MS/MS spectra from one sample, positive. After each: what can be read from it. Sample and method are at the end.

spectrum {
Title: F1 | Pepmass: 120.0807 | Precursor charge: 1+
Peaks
picco 103.0541 int. 100 [C8H7+ (loss of NH3)] / picco 77.0388 int. 42 [C6H5+ (loss of C2H5N)] / picco 91.0544 int. 34 [C7H7+ (loss of CH3N)] / picco 120.0810 int. 20 [precursor] / picco 95.0497 int. 15 / picco 105.0440 int. 14 / picco 104.0571 int. 13 / picco 118.0651 int. 9
picco 102.0466 int. 6 / picco 78.0417 int. 5
}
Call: Ion formula C8H10N+; adduct and structure open. Eluted at 33 s.

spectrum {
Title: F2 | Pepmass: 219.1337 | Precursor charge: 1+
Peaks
picco 86.0966 int. 100 [C5H12N+] / picco 122.0581 int. 54 [C7H8NO+ (loss of C2H11NO3)] / picco 132.1017 int. 25 [C6H14NO2+ (loss of C3H5NO2)] / picco 173.1293 int. 15 [C8H17N2O2+ (loss of CH2O2)] / picco 100.0760 int. 12 [C5H10NO+] / picco 203.1185 int. 11 / picco 128.1051 int. 10 [C7H14NO+ (loss of C2H5NO3)] / picco 69.0711 int. 10 [C5H9+]
picco 84.0793 int. 10 [C5H10N+] / picco 72.0799 int. 10 [C4H10N+]
}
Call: Ion C9H19N2O4+, likely [M+H]+ of C9H18N2O4; structure open. Likely class: Carboxylic acids and derivatives. Eluted at 36 s.
Possible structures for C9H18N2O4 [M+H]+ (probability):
- Serylleucine, CC(C)CC(NC(=O)C(N)CO)C(=O)O: 0.17
- not listed: 0.83

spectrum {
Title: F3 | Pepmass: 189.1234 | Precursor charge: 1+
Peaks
picco 86.0964 int. 100 [C5H12N+] / picco 170.0274 int. 26 / picco 124.9921 int. 15 / picco 132.1023 int. 13 [C6H14NO2+ (loss of C2H3NO)] / picco 133.0333 int. 11 / picco 152.0156 int. 10 / picco 84.0807 int. 6 [C5H10N+] / picco 142.9984 int. 6
picco 131.0594 int. 5 / picco 145.0764 int. 5
}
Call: Ion C8H17N2O3+, likely [M+H]+ of C8H16N2O3; structure open. Likely class: Carboxylic acids and derivatives. Eluted at 40 s.
Possible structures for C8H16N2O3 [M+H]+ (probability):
- Gly-Leu, CC(C)CC(NC(=O)CN)C(=O)O: 0.14
- Gly-Ile, CCC(C)C(NC(=O)CN)C(=O)O: 0.11
- not listed: 0.75

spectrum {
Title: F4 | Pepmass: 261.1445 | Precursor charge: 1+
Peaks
picco 84.0448 int. 100 [C4H6NO+] / picco 86.0964 int. 70 [C5H12N+] / picco 197.1267 int. 46 [C10H17N2O2+ (loss of CH2O2 + H2O)] / picco 132.1010 int. 24 [C6H14NO2+] / picco 129.0664 int. 20 [C5H9N2O2+] / picco 102.0553 int. 19 [C4H8NO2+] / picco 84.0816 int. 11 [C5H10N+] / picco 143.1185 int. 8 [C7H15N2O+]
picco 83.0624 int. 7 / picco 96.0443 int. 6 [C5H6NO+]
}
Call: Ion C11H21N2O5+, likely [M+H]+ of C11H20N2O5; structure open. Likely class: Carboxylic acids and derivatives. Eluted at 43 s.
Possible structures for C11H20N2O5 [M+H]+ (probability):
- glutamylisoleucine, CCC(C)C(NC(=O)C(N)CCC(=O)O)C(=O)O: 0.43
- Glu-Leu, CC(C)CC(NC(=O)C(N)CCC(=O)O)C(=O)O: 0.03
- gamma-Glu-Ile, CCC(C)C(NC(=O)CCC(N)C(=O)O)C(=O)O: 0.03
- not listed: 0.51

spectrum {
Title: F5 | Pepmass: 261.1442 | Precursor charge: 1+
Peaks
picco 86.0961 int. 100 [C5H12N+] / picco 84.0445 int. 96 [C4H6NO+] / picco 197.1289 int. 65 [C10H17N2O2+ (loss of CH2O2 + H2O)] / picco 132.1018 int. 40 [C6H14NO2+] / picco 129.0652 int. 36 [C5H9N2O2+] / picco 84.0804 int. 31 [C5H10N+] / picco 102.0558 int. 22 [C4H8NO2+] / picco 178.9975 int. 12
picco 85.0468 int. 11 / picco 214.1425 int. 11
}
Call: Ion C11H21N2O5+, likely [M+H]+ of C11H20N2O5; structure open. Likely class: Carboxylic acids and derivatives. Eluted at 45 s.
Possible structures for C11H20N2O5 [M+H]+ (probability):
- Glu-Leu, CC(C)CC(NC(=O)C(N)CCC(=O)O)C(=O)O: 0.50
- glutamylisoleucine, CCC(C)C(NC(=O)C(N)CCC(=O)O)C(=O)O: 0.04
- not listed: 0.46

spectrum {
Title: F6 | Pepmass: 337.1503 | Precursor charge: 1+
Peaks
picco 120.0805 int. 100 [C8H10N+] / picco 166.0864 int. 74 [C9H12NO2+] / picco 177.1018 int. 17 [C10H13N2O+] / picco 115.0503 int. 17 [C4H7N2O2+] / picco 223.1078 int. 16 [C11H15N2O3+] / picco 87.0549 int. 12 [C3H7N2O+] / picco 121.0840 int. 11 / picco 167.0878 int. 8
picco 149.0609 int. 8 [C9H9O2+] / picco 290.1205 int. 5
}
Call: Ion C15H21N4O5+, likely [M+H]+ of C15H20N4O5; structure open. Likely class: Polypeptides. Eluted at 78 s.
Possible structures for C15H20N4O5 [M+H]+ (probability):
- NCC(=O)NCC(=O)NCC(=O)NC(Cc1ccccc1)C(=O)O (in silico): 0.22
- not listed: 0.78

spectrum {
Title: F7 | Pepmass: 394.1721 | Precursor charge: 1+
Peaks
picco 120.0806 int. 100 [C8H10N+] / picco 166.0859 int. 87 [C9H12NO2+] / picco 223.1081 int. 33 [C11H15N2O3+] / picco 177.1028 int. 20 [C10H13N2O+] / picco 127.0511 int. 19 [C5H7N2O2+] / picco 115.0502 int. 19 [C4H7N2O2+] / picco 172.0713 int. 15 [C6H10N3O3+] / picco 87.0542 int. 8 [C3H7N2O+]
picco 201.0977 int. 8 [C7H13N4O3+] / picco 291.1451 int. 6 [C14H19N4O3+]
}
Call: Ion C17H24N5O6+, likely [M+H]+ of C17H23N5O6; structure open. Likely class: Polypeptides. Eluted at 82 s.
Possible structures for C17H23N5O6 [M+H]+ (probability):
- NCC(=O)NCC(=O)NCC(=O)NCC(=O)NC(Cc1ccccc1)C(=O)O (in silico): 0.22
- not listed: 0.78

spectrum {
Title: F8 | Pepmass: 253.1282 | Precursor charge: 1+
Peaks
picco 103.0389 int. 100 [C4H7O3+] / picco 89.0595 int. 40 [C4H9O2+] / picco 87.0444 int. 24 [C4H7O2+] / picco 133.0847 int. 15 [C6H13O3+] / picco 131.0711 int. 10 [C6H11O3+] / picco 110.0720 int. 8 / picco 146.0600 int. 7 / picco 84.0808 int. 7
picco 163.0273 int. 6 / picco 137.0765 int. 6
}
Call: Ion C10H21O7+, likely [M+H]+ of C10H20O7; structure open. Eluted at 85 s.
Possible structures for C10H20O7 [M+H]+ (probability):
- O=C(CO)OCCOCCOCCOCCO: 0.52
- not listed: 0.48

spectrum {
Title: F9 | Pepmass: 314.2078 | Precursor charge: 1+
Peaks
picco 110.0712 int. 100 [C5H8N3+] / picco 268.2015 int. 46 [C14H26N3O2+ (loss of CH2O2)] / picco 314.2078 int. 40 [precursor] / picco 156.0757 int. 33 [C6H10N3O2+] / picco 95.0613 int. 11 [C5H7N2+] / picco 269.2044 int. 10 / picco 240.1810 int. 6 / picco 112.0876 int. 5 [C5H10N3+]
picco 200.0929 int. 4 / picco 86.0974 int. 4
}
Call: Ion formula C15H28N3O4+; adduct and structure open. Eluted at 98 s.

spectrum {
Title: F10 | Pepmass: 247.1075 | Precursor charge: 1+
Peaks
picco 156.0805 int. 100 [C11H10N+ (loss of C2H5NO3)] / picco 129.0702 int. 32 [C10H9+] / picco 146.0598 int. 29 [C9H8NO+] / picco 188.0705 int. 26 [C11H10NO2+ (loss of C2H5NO)] / picco 144.0819 int. 18 [C10H10N+] / picco 118.0646 int. 15 [C8H8N+] / picco 170.0588 int. 14 [C11H8NO+ (loss of C2H7NO2)] / picco 130.0644 int. 10 [C9H8N+]
picco 131.0668 int. 10 / picco 107.0461 int. 9 [C2H7N2O3+]
}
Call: Ion C13H15N2O3+, likely [M+H]+ of C13H14N2O3; structure open. Eluted at 110 s.
Possible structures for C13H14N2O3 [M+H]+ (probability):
- O=C(O)C1Cc2c([nH]c3ccccc23)C(CO)N1: 0.38
- 3-(2-acetyl-1H-indol-3-yl)-2-aminopropanoic acid, CC(=O)c1[nH]c2ccccc2c1CC(N)C(=O)O: 0.04
- 3-(3-acetylindol-3-yl)-2-aminopropanoic acid, CC(=O)C1(CC(N)C(=O)O)C=Nc2ccccc21: 0.03
- not listed: 0.55

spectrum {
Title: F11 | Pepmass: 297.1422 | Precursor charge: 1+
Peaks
picco 136.0754 int. 100 [C8H10NO+] / picco 119.0498 int. 27 [C8H7O+] / picco 120.0805 int. 25 [C8H10N+] / picco 91.0540 int. 21 [C7H7+] / picco 151.0457 int. 12 / picco 169.0589 int. 8 [C7H9N2O3+] / picco 297.1411 int. 8 [precursor] / picco 86.0963 int. 7 [C5H12N+]
picco 137.0793 int. 7 / picco 279.1284 int. 6
}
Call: Ion C14H21N2O5+, likely [M+H]+ of C14H20N2O5; structure open. Likely class: Carboxylic acids and derivatives. Eluted at 123 s.

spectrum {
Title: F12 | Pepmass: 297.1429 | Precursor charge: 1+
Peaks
picco 136.0755 int. 100 [C8H10NO+] / picco 119.0484 int. 24 [C8H7O+] / picco 91.0538 int. 22 [C7H7+] / picco 297.1433 int. 9 [precursor] / picco 137.0802 int. 8 / picco 279.1305 int. 8 [C14H19N2O4+ (loss of H2O)] / picco 118.0649 int. 6 [C8H8N+] / picco 140.0724 int. 6
picco 169.0574 int. 5 / picco 251.1379 int. 5 [C13H19N2O3+ (loss of CH2O2)]
}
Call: Ion C14H21N2O5+, likely [M+H]+ of C14H20N2O5; structure open. Likely class: Carboxylic acids and derivatives. Eluted at 126 s.

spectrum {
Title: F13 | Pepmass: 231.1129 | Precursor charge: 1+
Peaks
picco 158.0963 int. 100 [C11H12N+ (loss of C2H3NO2)] / picco 143.0730 int. 42 / picco 168.0806 int. 35 [C12H10N+ (loss of CH5NO2)] / picco 130.0650 int. 20 [C9H8N+] / picco 144.0796 int. 17 [C10H10N+ (loss of C3H5NO2)] / picco 146.0600 int. 14 [C9H8NO+ (loss of C4H7NO)] / picco 157.0872 int. 10 / picco 156.0808 int. 10 [C11H10N+ (loss of C2H5NO2)]
picco 154.0626 int. 9 / picco 169.0867 int. 7
}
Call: Tetrahydroharman-3-carboxylic acid, CC1NC(C(=O)O)Cc2c1[nH]c1ccccc21 or a close isomer (C13H14N2O2, [M+H]+). Likely class: Harmala alkaloids. Eluted at 141 s.
Possible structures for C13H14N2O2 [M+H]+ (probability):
- Tetrahydroharman-3-carboxylic acid, CC1NC(C(=O)O)Cc2c1[nH]c1ccccc21: 0.46
- CC1c2c([nH]c3ccccc23)CNC1C(=O)O: 0.04
- not listed: 0.50

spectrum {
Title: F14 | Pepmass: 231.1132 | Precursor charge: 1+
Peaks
picco 158.0965 int. 100 [C11H12N+ (loss of C2H3NO2)] / picco 143.0730 int. 41 / picco 168.0812 int. 25 [C12H10N+ (loss of CH5NO2)] / picco 130.0652 int. 15 [C9H8N+] / picco 156.0806 int. 12 [C11H10N+ (loss of C2H5NO2)] / picco 154.0659 int. 10 [C11H8N+ (loss of C2H7NO2)] / picco 146.0593 int. 10 [C9H8NO+ (loss of C4H7NO)] / picco 144.0795 int. 10 [C10H10N+ (loss of C3H5NO2)]
picco 157.0880 int. 9 / picco 159.0997 int. 8
}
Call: Tetrahydroharman-3-carboxylic acid, CC1NC(C(=O)O)Cc2c1[nH]c1ccccc21 or a close isomer (C13H14N2O2, [M+H]+). Likely class: Harmala alkaloids. Eluted at 183 s.
Possible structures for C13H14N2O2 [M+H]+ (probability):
- Tetrahydroharman-3-carboxylic acid, CC1NC(C(=O)O)Cc2c1[nH]c1ccccc21: 0.37
- CC1c2c([nH]c3ccccc23)CNC1C(=O)O: 0.04
- not listed: 0.59

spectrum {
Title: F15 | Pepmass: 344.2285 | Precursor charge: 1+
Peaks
picco 89.0598 int. 100 [C4H9O2+] / picco 133.0860 int. 80 [C6H13O3+] / picco 183.0782 int. 48 / picco 103.0392 int. 31 [C4H7O3+] / picco 177.1124 int. 21 [C8H17O4+] / picco 161.0648 int. 17 / picco 87.0443 int. 11 [C4H7O2+] / picco 104.0425 int. 9
picco 90.0634 int. 8 / picco 327.2007 int. 8 [C14H31O8+ (loss of NH3)]
}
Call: C14H30O8, seen as [M+NH4]+; assigned to heptaethylene glycol, OCCOCCOCCOCCOCCOCCOCCO. Likely class: Organooxygen compounds. Eluted at 196 s.
Possible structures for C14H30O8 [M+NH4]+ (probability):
- heptaethylene glycol, OCCOCCOCCOCCOCCOCCOCCO: 0.91
- not listed: 0.09

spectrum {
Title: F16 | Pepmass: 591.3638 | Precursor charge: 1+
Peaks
picco 133.0869 int. 100 [C6H13O3+] / picco 89.0605 int. 75 [C4H9O2+] / picco 177.1135 int. 31 [C8H17O4+] / picco 87.0450 int. 8 [C4H7O2+] / picco 134.0903 int. 7 / picco 131.0713 int. 6 [C6H11O3+] / picco 175.0978 int. 4 [C8H15O4+] / picco 90.0639 int. 4
picco 221.1399 int. 4 / picco 178.1170 int. 3
}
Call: C26H54O14, seen as [M+H]+; assigned to HO-PEG13-OH, OCCOCCOCCOCCOCCOCCOCCOCCOCCOCCOCCOCCOCCO. Likely class: Organooxygen compounds. Eluted at 238 s.
Possible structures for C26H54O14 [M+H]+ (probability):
- HO-PEG13-OH, OCCOCCOCCOCCOCCOCCOCCOCCOCCOCCOCCOCCOCCO: 0.96
- not listed: 0.04

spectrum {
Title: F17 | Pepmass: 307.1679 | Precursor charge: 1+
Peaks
picco 164.0720 int. 100 [C9H10NO2+] / picco 136.0767 int. 67 [C8H10NO+] / picco 138.0923 int. 57 [C8H12NO+] / picco 126.0922 int. 13 [C7H12NO+] / picco 166.0874 int. 11 [C9H12NO2+] / picco 152.0720 int. 10 [C8H10NO2+] / picco 124.0766 int. 9 [C7H10NO+] / picco 165.0754 int. 9
picco 137.0796 int. 6 / picco 83.0863 int. 5 [C6H11+]
}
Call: Ion formula C16H23N2O4+; adduct and structure open. Eluted at 241 s.

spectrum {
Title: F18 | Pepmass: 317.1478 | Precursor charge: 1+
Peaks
picco 229.1320 int. 100 [C14H17N2O+ (loss of C3H4O3)] / picco 257.1272 int. 64 [C15H17N2O2+ (loss of C2H4O2)] / picco 271.1420 int. 18 [C16H19N2O2+ (loss of CH2O2)] / picco 230.1350 int. 17 / picco 289.1526 int. 17 [C16H21N2O3+ (loss of CO)] / picco 201.1374 int. 11 [C13H17N2+] / picco 315.1755 int. 10 / picco 258.1307 int. 9
picco 255.1490 int. 8 [C16H19N2O+ (loss of CH2O3)] / picco 212.1047 int. 7
}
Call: Ion C17H21N2O4+, likely [M+H]+ of C17H20N2O4; structure open. Eluted at 306 s.

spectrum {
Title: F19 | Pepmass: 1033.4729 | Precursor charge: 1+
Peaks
picco 517.2394 int. 100 / picco 439.2088 int. 35 / picco 518.2424 int. 29 / picco 245.1153 int. 23 [C15H17O3+] / picco 421.1981 int. 20 / picco 397.1985 int. 19 / picco 457.2195 int. 16 / picco 379.1880 int. 15 [C24H27O4+]
picco 415.2084 int. 15 / picco 499.2292 int. 12
}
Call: Ion formula C56H73O18+; adduct and structure open. Eluted at 324 s.

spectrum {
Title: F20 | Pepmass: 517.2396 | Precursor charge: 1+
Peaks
picco 185.0949 int. 100 [C13H13O+] / picco 245.1159 int. 56 [C15H17O3+] / picco 199.1106 int. 51 [C14H15O+] / picco 237.1257 int. 44 [C17H17O+] / picco 351.1936 int. 37 [C23H27O3+] / picco 95.0484 int. 31 [C6H7O+] / picco 223.1106 int. 31 [C16H15O+] / picco 379.1875 int. 30 [C24H27O4+]
picco 173.0948 int. 29 [C12H13O+] / picco 283.1314 int. 27 [C18H19O3+]
}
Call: Ion C28H37O9+, likely [M+H]+ of C28H36O9; structure open. Eluted at 325 s.

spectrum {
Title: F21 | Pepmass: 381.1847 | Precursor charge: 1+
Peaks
picco 321.1645 int. 100 [C16H26NaO5+ (loss of C2H4O2)] / picco 121.0996 int. 77 / picco 381.1841 int. 71 [precursor] / picco 161.1306 int. 65 / picco 261.1432 int. 41 [C14H22NaO3+] / picco 133.1000 int. 18 / picco 201.1236 int. 17 [C12H18NaO+] / picco 93.0689 int. 17
picco 323.1446 int. 16 [C15H24NaO6+ (loss of C3H6O)] / picco 119.0840 int. 12
}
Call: Ion C18H30NaO7+, likely [M+Na]+ of C18H30O7; structure open. Eluted at 348 s.

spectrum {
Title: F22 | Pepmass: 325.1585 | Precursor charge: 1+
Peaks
picco 123.1151 int. 100 / picco 81.0694 int. 51 [C6H9+] / picco 265.1387 int. 47 [C13H22NaO4+ (loss of C2H4O2)] / picco 325.1586 int. 47 [precursor] / picco 263.1599 int. 26 [C14H24NaO3+ (loss of CH2O3)] / picco 163.1457 int. 14 / picco 323.1783 int. 13 / picco 95.0854 int. 7 [C7H11+]
picco 183.1355 int. 6 [C9H20NaO2+] / picco 107.0838 int. 5
}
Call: Ion C15H26NaO6+, likely [M+Na]+ of C15H26O6; structure open. Likely class: Carboxylic acids and derivatives. Eluted at 371 s.
Possible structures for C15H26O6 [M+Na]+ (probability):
- (3,6-diacetyloxy-2,4-dimethylheptyl) acetate, CC(=O)OCC(C)C(OC(C)=O)C(C)CC(C)OC(C)=O: 0.05
- [(3R,4S,6R)-4,6-diacetyloxy-7-methyloctan-3-yl] acetate, CCC(OC(C)=O)C(CC(OC(C)=O)C(C)C)OC(C)=O: 0.04
- CCCCCC(OC(C)=O)C(CCOC(C)=O)OC(C)=O (in silico): 0.03
- not listed: 0.88

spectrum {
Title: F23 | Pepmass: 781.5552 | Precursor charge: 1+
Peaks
picco 373.2708 int. 100 [C24H37O3+] / picco 355.2598 int. 95 [C24H35O2+] / picco 309.2557 int. 70 [C23H33+] / picco 391.2800 int. 39 [C24H39O4+] / picco 337.2500 int. 28 [C24H33O+] / picco 374.2737 int. 28 / picco 356.2641 int. 26 / picco 310.2580 int. 18
picco 392.2855 int. 10 / picco 145.1002 int. 8 [C11H13+]
}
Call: Ion formula C48H77O8+; adduct and structure open. Likely class: Steroids and steroid derivatives. Eluted at 375 s.

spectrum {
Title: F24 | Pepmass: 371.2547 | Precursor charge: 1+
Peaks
picco 147.1152 int. 100 [C11H15+] / picco 325.2494 int. 62 [C23H33O+ (loss of CH2O2)] / picco 145.0997 int. 50 [C11H13+] / picco 199.1463 int. 32 [C15H19+] / picco 307.2395 int. 26 [C23H31+ (loss of CH2O2 + H2O)] / picco 213.1618 int. 22 [C16H21+] / picco 211.1468 int. 20 [C16H19+] / picco 105.0688 int. 19 [C8H9+]
picco 161.1311 int. 18 [C12H17+] / picco 353.2444 int. 18 [C24H33O2+ (loss of H2O)]
}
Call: Ion formula C24H35O3+; adduct and structure open. Likely class: Steroids and steroid derivatives. Eluted at 377 s.
Possible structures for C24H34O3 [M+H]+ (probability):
- CC(CCC(=O)O)C1CCC2C3C=CC4C=CCCC4(C)C3CC(=O)C12C (in silico): 0.10
- 3-Oxo-5beta-chola-8(14),11-dien-24-oic Acid, CC(CCC(=O)O)C1CCC2=C3CCC4CC(=O)CCC4(C)C3C=CC21C: 0.04
- not listed: 0.86

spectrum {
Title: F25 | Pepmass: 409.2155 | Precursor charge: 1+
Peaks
picco 349.1949 int. 100 [C18H30NaO5+ (loss of C2H4O2)] / picco 409.2150 int. 84 [precursor] / picco 289.1744 int. 65 [C16H26NaO3+] / picco 149.1310 int. 64 / picco 351.1752 int. 46 [C17H28NaO6+ (loss of C3H6O)] / picco 189.1624 int. 34 / picco 350.1974 int. 24 / picco 107.0846 int. 22
picco 291.1535 int. 21 [C15H24NaO4+] / picco 133.0997 int. 18
}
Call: Ion C20H34NaO7+, likely [M+Na]+ of C20H34O7; structure open. Eluted at 383 s.

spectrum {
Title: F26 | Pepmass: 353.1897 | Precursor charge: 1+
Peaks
picco 293.1698 int. 100 [C15H26NaO4+ (loss of C2H4O2)] / picco 353.1887 int. 62 / picco 151.1462 int. 38 / picco 95.0846 int. 30 / picco 351.2101 int. 22 / picco 291.1891 int. 21 / picco 109.1003 int. 20 / picco 233.1483 int. 18 [C13H22NaO2+]
picco 294.1729 int. 13 / picco 200.1694 int. 13
}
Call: Ion C17H30NaO6+, likely [M+Na]+ of C17H30O6; structure open. Eluted at 407 s.
Possible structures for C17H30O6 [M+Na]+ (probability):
- (3,7-diacetyloxy-2,8-dimethylnonan-5-yl) acetate, CC(=O)OC(CC(OC(C)=O)C(C)C)CC(OC(C)=O)C(C)C: 0.11
- 2,2-bis(acetyloxymethyl)nonyl acetate, CCCCCCCC(COC(C)=O)(COC(C)=O)COC(C)=O: 0.11
- not listed: 0.78

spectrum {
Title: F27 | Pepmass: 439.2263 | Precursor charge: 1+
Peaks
picco 379.2051 int. 100 [C19H32NaO6+ (loss of C2H4O2)] / picco 377.2261 int. 80 [C20H34NaO5+ (loss of CH2O3)] / picco 439.2251 int. 78 [precursor] / picco 437.2460 int. 76 / picco 319.1852 int. 71 [C17H28NaO4+] / picco 317.2064 int. 62 [C18H30NaO3+] / picco 177.1617 int. 34 / picco 380.2087 int. 22
picco 135.1149 int. 21 / picco 121.1006 int. 21 [C9H13+]
}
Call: Ion C21H36NaO8+, likely [M+Na]+ of C21H36O8; structure open. Likely class: Carboxylic acids and derivatives. Eluted at 415 s.

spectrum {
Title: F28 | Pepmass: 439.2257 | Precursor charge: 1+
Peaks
picco 379.2048 int. 100 [C19H32NaO6+ (loss of C2H4O2)] / picco 439.2260 int. 74 [precursor] / picco 319.1847 int. 66 [C17H28NaO4+] / picco 377.2259 int. 40 [C20H34NaO5+ (loss of CH2O3)] / picco 177.1612 int. 39 / picco 437.2462 int. 30 / picco 317.2047 int. 28 [C18H30NaO3+] / picco 380.2088 int. 24
picco 121.0997 int. 21 / picco 135.1150 int. 16
}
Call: Ion C21H36NaO8+, likely [M+Na]+ of C21H36O8; structure open. Likely class: Carboxylic acids and derivatives. Eluted at 416 s.

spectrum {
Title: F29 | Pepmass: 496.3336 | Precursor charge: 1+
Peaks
picco 184.0708 int. 100 / picco 104.1056 int. 23 [C5H14NO+] / picco 496.3338 int. 16 [precursor] / picco 124.9981 int. 6 [C2H6O4P+] / picco 185.0742 int. 6 / picco 478.3226 int. 5 / picco 313.2690 int. 4 / picco 86.0955 int. 4 [C5H12N+]
picco 258.1060 int. 3
}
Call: Ion formula C24H51NO7P+; adduct and structure open. Likely class: Glycerophospholipids. Eluted at 421 s.

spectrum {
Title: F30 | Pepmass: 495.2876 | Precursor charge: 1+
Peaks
picco 435.2664 int. 100 [C23H40NaO6+ (loss of C2H4O2)] / picco 495.2866 int. 98 [precursor] / picco 375.2461 int. 72 [C21H36NaO4+] / picco 436.2696 int. 26 / picco 493.3076 int. 19 / picco 376.2512 int. 17 / picco 315.2264 int. 16 [C19H32NaO2+] / picco 433.2863 int. 13
picco 413.3208 int. 9 / picco 373.2663 int. 8
}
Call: Ion C25H44NaO8+, likely [M+Na]+ of C25H44O8; structure open. Likely class: Carboxylic acids and derivatives. Eluted at 480 s.

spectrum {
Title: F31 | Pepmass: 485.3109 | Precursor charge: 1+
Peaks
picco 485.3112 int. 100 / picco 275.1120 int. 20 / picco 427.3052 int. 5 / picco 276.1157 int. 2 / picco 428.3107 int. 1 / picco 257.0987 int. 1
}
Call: Ion C24H46NaO8+, likely [M+Na]+ of C24H46O8; structure open. Likely class: Carboxylic acids and derivatives. Eluted at 496 s.
Possible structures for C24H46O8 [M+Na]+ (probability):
- CCCCCCCCCCCCCC(=O)OCCOCCOCCOCCOCC(=O)O (in silico): 0.21
- not listed: 0.79

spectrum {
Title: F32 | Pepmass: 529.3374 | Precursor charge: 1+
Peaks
picco 529.3375 int. 100 [precursor] / picco 319.1381 int. 19 / picco 471.3321 int. 6 / picco 320.1421 int. 3 / picco 472.3352 int. 2 / picco 164.0095 int. 1 / picco 120.9668 int. 1 / picco 301.1273 int. 1 [C12H22NaO7+]
picco 526.3525 int. 1 / picco 261.1334 int. 1
}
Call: Ion C26H50NaO9+, likely [M+Na]+ of C26H50O9; structure open. Eluted at 496 s.
Possible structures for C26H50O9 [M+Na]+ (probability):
- CCCCCCCCCCCCCC(=O)OCCOCCOCCOCCOCCOCC(=O)O (in silico): 0.21
- not listed: 0.79

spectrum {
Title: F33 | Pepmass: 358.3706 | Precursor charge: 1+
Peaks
picco 340.3600 int. 100 [C22H46NO+ (loss of H2O)] / picco 310.3486 int. 51 [C21H44N+ (loss of CH4O2)] / picco 255.2339 int. 50 / picco 322.3504 int. 27 / picco 341.3641 int. 24 / picco 311.3532 int. 9 / picco 95.0854 int. 9 [C7H11+] / picco 109.1012 int. 9 [C8H13+]
picco 256.2394 int. 8 / picco 81.0695 int. 7 [C6H9+]
}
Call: Ion C22H48NO2+, likely [M+H]+ of C22H47NO2; structure open. Eluted at 502 s.

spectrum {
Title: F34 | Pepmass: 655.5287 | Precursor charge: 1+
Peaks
picco 308.2595 int. 100 [C19H34NO2+] / picco 280.2648 int. 74 [C18H34NO+] / picco 653.4988 int. 72 / picco 145.0614 int. 67 [C5H9N2O3+] / picco 395.2926 int. 53 [C22H39N2O4+] / picco 251.2385 int. 51 [C17H31O+] / picco 326.2706 int. 43 [C19H36NO3+] / picco 413.3029 int. 39 [C22H41N2O5+]
picco 106.0501 int. 26 [C3H8NO3+] / picco 233.2272 int. 21 [C17H29+]
}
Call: Ion C37H71N2O7+, likely [M+H]+ of C37H70N2O7; structure open. Likely class: Carboxylic acids and derivatives. Eluted at 651 s.
Possible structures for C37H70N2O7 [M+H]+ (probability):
- CC(C)CCCCCCCCCCCC(=O)OC(CCCCCCCCCCCC(C)C)CC(=O)NCC(=O)NC(CO)C(=O)O: 0.49
- NAGlySer 15:0/17:0, CCCCCCCCCCCCCCC(=O)OC(CCCCCCCC)CCCCCCCC(=O)NCC(=O)NC(CO)C(=O)O: 0.05
- not listed: 0.46

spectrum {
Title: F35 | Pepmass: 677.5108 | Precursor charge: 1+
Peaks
picco 677.5096 int. 100 [precursor] / picco 435.2858 int. 11 [C22H40N2NaO5+] / picco 590.4780 int. 9 / picco 591.4800 int. 4 / picco 675.4829 int. 3 / picco 659.5020 int. 3 [C37H68N2NaO6+ (loss of H2O)] / picco 348.2534 int. 3 / picco 436.2895 int. 3
picco 128.0315 int. 2 [C3H7NNaO3+] / picco 117.0906 int. 2 [C6H13O2+]
}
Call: Ion C37H70N2NaO7+, likely [M+Na]+ of C37H70N2O7; structure open. Likely class: Carboxylic acids and derivatives. Eluted at 651 s.
Possible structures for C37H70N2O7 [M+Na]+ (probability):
- CC(C)CCCCCCCCCCCC(=O)OC(CCCCCCCCCCCC(C)C)CC(=O)NCC(=O)NC(CO)C(=O)O: 0.48
- NAGlySer 15:0/17:0, CCCCCCCCCCCCCCC(=O)OC(CCCCCCCC)CCCCCCCC(=O)NCC(=O)NC(CO)C(=O)O: 0.07
- CCCC(C)CCCCCCCCCC(CC(=O)NCC(=O)NC(CO)C(=O)O)OC(=O)CCCCCCCCCCCC(C)C: 0.05
- not listed: 0.40

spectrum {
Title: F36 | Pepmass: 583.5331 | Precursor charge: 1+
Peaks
picco 265.2538 int. 100 [C18H33O+] / picco 247.2439 int. 53 [C18H31+] / picco 283.2658 int. 33 [C18H35O2+] / picco 266.2575 int. 25 / picco 135.1175 int. 25 [C10H15+] / picco 149.1330 int. 18 [C11H17+] / picco 524.5065 int. 18 / picco 248.2463 int. 15
picco 153.1278 int. 15 [C10H17O+] / picco 139.1113 int. 14 [C9H15O+]
}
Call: Ion C36H71O5+, likely [M+H]+ of C36H70O5; structure open. Likely class: Fatty Acyls. Eluted at 667 s.
Possible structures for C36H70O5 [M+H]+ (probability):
- 12-(12-hydroxyoctadecanoyloxy)octadecanoic acid, CCCCCCC(O)CCCCCCCCCCC(=O)OC(CCCCCC)CCCCCCCCCCC(=O)O: 0.13
- 12-(7-hydroxyoctadecanoyloxy)octadecanoic acid, CCCCCCCCCCCC(O)CCCCCC(=O)OC(CCCCCC)CCCCCCCCCCC(=O)O: 0.06
- not listed: 0.81

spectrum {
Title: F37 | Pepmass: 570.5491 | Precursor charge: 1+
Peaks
picco 552.5382 int. 100 [C35H70NO3+ (loss of H2O)] / picco 567.4611 int. 96 / picco 284.2959 int. 62 [C18H38NO+] / picco 568.4661 int. 41 / picco 266.2859 int. 40 [C18H36N+] / picco 553.5428 int. 36 / picco 534.5273 int. 33 [C35H68NO2+ (loss of 2 H2O)] / picco 298.3121 int. 20 [C19H40NO+]
picco 535.5323 int. 17 / picco 285.3005 int. 14
}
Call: Ion C35H72NO4+, likely [M+H]+ of C35H71NO4; structure open. Likely class: Sphingolipids. Eluted at 672 s.

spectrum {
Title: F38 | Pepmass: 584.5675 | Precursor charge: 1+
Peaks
picco 566.5555 int. 100 [C36H72NO3+ (loss of H2O)] / picco 298.3145 int. 70 / picco 567.5605 int. 50 / picco 280.3039 int. 32 / picco 548.5484 int. 32 / picco 299.3180 int. 18 / picco 268.2647 int. 18 [C17H34NO+] / picco 252.2727 int. 15
picco 549.5501 int. 12 / picco 584.5650 int. 12 [precursor]
}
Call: Ion C36H74NO4+, likely [M+H]+ of C36H73NO4; structure open. Likely class: Sphingolipids. Eluted at 684 s.

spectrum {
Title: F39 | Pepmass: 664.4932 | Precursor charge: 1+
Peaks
picco 523.4732 int. 100 [C33H63O4+] / picco 524.4770 int. 38 / picco 522.5262 int. 12 [C34H68NO2+] / picco 525.4794 int. 7 / picco 268.2655 int. 6 [C17H34NO+] / picco 299.2599 int. 5 [C18H35O3+] / picco 95.0852 int. 5 [C7H11+] / picco 225.2218 int. 5 [C15H29O+]
picco 109.1013 int. 5 [C8H13+] / picco 661.7833 int. 4
}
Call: [M+H]+ of PE 30:0, C35H70NO8P. Eluted at 789 s.

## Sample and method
Organism: Homo sapiens
Instrument: maXis
Preparation in this study: C18 reversed-phase UPLC coupled to Bruker Daltonics maXis Impact QTOF mass spectrometer.
Study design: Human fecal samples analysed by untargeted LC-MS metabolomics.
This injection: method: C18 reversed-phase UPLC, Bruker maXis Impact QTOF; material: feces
Data set: ONR - Human- QTOF
Keywords: human, fecal
